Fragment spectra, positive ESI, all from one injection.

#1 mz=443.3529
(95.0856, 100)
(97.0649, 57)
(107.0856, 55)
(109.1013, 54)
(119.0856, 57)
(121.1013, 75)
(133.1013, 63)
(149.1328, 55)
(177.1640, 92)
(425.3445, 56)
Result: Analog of 22-Hydoxy-2-hopen-1-one (CC(C)(O)C1CCC2(C)C1CCC1(C)C2CCC2C3(C)C(=O)C=CC(C)(C)C3CCC21C); mass difference +1.9793, +O -CH2. Formula C29H46O3, [M+H]+. Treat the relationship as a lead only. Elutes at 298 s.
Peaks:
177.1640 = C13H21+
149.1328 = C11H17+
133.1013 = C10H13+
121.1013 = C9H13+
119.0856 = C9H11+
109.1013 = C8H13+
107.0856 = C8H11+
97.0649 = C6H9O+
95.0856 = C7H11+

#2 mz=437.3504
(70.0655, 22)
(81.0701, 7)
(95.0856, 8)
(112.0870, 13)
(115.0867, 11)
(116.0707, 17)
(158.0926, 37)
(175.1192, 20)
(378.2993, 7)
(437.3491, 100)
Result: Ion C24H45N4O3+, likely [M+H]+ of C24H44N4O3; structure open. Class: Carboxylic acids and derivatives. Elutes at 299 s.
Peaks:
437.3491 = C24H45N4O3+ precursor
175.1192 = C6H15N4O2+
158.0926 = C6H12N3O2+
116.0707 = C5H10NO2+
115.0867 = C5H11N2O+
112.0870 = C5H10N3+
95.0856 = C7H11+
81.0701 = C6H9+
70.0655 = C4H8N+

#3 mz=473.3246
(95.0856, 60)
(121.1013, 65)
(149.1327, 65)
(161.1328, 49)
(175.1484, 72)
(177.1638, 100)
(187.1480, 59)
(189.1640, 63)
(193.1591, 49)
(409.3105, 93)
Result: Level 3: related to the [M+H-H2O]+ ion of arjunic acid, CC1(C)CCC2(C(=O)O)CCC3(C)C(=CCC4C5(C)CC(O)C(O)C(C)(C)C5CCC43C)C2C1O, with +O -CH2 (+1.9793 Da). That gives C29H45O5+. Treat the relationship as a lead only. Elutes at 300 s.
Peaks:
409.3105 = C28H41O2+
193.1591 = C13H21O+
189.1640 = C14H21+
187.1480 = C14H19+
177.1638 = C13H21+
175.1484 = C13H19+
161.1328 = C12H17+
149.1327 = C11H17+
121.1013 = C9H13+
95.0856 = C7H11+

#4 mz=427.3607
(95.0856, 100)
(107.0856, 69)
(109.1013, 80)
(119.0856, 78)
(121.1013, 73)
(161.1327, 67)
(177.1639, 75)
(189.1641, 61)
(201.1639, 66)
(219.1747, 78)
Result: Composition C29H47O2+; not identified further. Class: Prenol lipids. Elutes at 301 s.
Peaks:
219.1747 = C15H23O+
201.1639 = C15H21+
189.1641 = C14H21+
177.1639 = C13H21+
161.1327 = C12H17+
121.1013 = C9H13+
119.0856 = C9H11+
109.1013 = C8H13+
107.0856 = C8H11+
95.0856 = C7H11+

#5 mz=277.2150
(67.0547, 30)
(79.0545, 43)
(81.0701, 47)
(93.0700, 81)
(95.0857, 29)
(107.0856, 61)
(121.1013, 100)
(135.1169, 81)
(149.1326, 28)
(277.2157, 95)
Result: Lipid FA 18:3;O (C18H30O3, [M+H-H2O]+), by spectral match. (fatty acid). Elutes at 302 s.
Peaks:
277.2157 = C18H29O2+ precursor
149.1326 = C11H17+
135.1169 = C10H15+
121.1013 = C9H13+
107.0856 = C8H11+
95.0857 = C7H11+
93.0700 = C7H9+
81.0701 = C6H9+
79.0545 = C6H7+
67.0547 = C5H7+

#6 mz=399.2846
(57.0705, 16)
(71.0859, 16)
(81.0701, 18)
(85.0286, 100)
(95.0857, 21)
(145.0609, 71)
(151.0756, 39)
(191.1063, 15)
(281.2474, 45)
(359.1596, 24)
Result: Composition C21H39N2O5+; not identified further. Another ion of the same compound would help confirm this. Elutes at 306 s.
Peaks:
281.2474 = C18H33O2+
191.1063 = C12H15O2+
151.0756 = C9H11O2+
145.0609 = C5H9N2O3+
95.0857 = C7H11+
85.0286 = C4H5O2+
81.0701 = C6H9+
71.0859 = C5H11+
57.0705 = C4H9+

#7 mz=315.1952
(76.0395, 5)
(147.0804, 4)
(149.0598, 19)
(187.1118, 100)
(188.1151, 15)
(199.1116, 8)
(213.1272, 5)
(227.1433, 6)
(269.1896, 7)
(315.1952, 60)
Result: Level 2: 1,4a-dimethyl-9-oxo-7-propan-2-yl-3,4,10,10a-tetrahydro-2H-phenanthrene-1-carboxylic acid | C20H26O3 | [M+H]+ | CC(C)c1ccc2c(c1)C(=O)CC1C(C)(C(=O)O)CCCC21C. (Lipids and lipid-like molecules > Prenol lipids). Elutes at 307 s.
Peaks:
315.1952 = C20H27O3+ precursor
269.1896 = C19H25O+
227.1433 = C16H19O+
213.1272 = C15H17O+
199.1116 = C14H15O+
187.1118 = C13H15O+
147.0804 = C10H11O+

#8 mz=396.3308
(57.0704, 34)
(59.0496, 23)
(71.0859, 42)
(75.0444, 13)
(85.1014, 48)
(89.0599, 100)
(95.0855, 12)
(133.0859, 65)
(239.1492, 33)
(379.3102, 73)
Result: Ion C20H46NO6+, likely [M+NH4]+ of C20H42O6; structure open. Class: Organooxygen compounds. Elutes at 308 s.
Chance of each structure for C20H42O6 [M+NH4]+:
2-[2-[2-[2-(2-decoxyethoxy)ethoxy]ethoxy]ethoxy]ethanol, CCCCCCCCCCOCCOCCOCCOCCOCCO (52%)
CCCCC(C)CCCCOCCOCCOCCOCCOCCO (6%)
CCCCCCC(C)CCOCCOCCOCCOCCOCCO (5%)
CC(C)CCCCCCCOCCOCCOCCOCCOCCO (4%)
CCCCCC(C)CCCOCCOCCOCCOCCOCCO (4%)
none of these (29%)
Peaks:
239.1492 = C10H23O6+
133.0859 = C6H13O3+
95.0855 = C7H11+
89.0599 = C4H9O2+
85.1014 = C6H13+
75.0444 = C3H7O2+
71.0859 = C5H11+
59.0496 = C3H7O+
57.0704 = C4H9+

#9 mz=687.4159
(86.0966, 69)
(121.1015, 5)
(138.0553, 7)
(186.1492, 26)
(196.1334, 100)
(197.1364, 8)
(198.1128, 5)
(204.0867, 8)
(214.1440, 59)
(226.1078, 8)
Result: Ion C33H59N4O11+, likely [M+NH4]+ of C33H55N3O11; structure open. Class: Peptidomimetics. Elutes at 309 s.
Chance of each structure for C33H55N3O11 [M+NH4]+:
CC(C)C1OC(=O)C(C(C)C)N(C)C(=O)C(C(C)C)OC(=O)C(C(C)C(=O)O)N(C)C(=O)C(C(C)C)OC(=O)C(C(C)C)N(C)C1=O (in silico) (20%)
CC(C)C1OC(=O)C(C(C)C)N(C)C(=O)C(C(C)C)OC(=O)C(C(C)C)N(C)C(=O)C(C(C)C(=O)O)OC(=O)C(C(C)C)N(C)C1=O (in silico) (3%)
none of these (77%)
Peaks:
226.1078 = C11H16NO4+
214.1440 = C11H20NO3+
204.0867 = C8H14NO5+
198.1128 = C10H16NO3+
196.1334 = C11H18NO2+
186.1492 = C10H20NO2+
138.0553 = C7H8NO2+
121.1015 = C9H13+
86.0966 = C5H12N+

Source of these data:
Species: Mus musculus
Mass spectrometer: QExactive
Strain: DBA/2J
Material: feces
Time: 1 week
Project: Mouse Paroxetine administration
Accession: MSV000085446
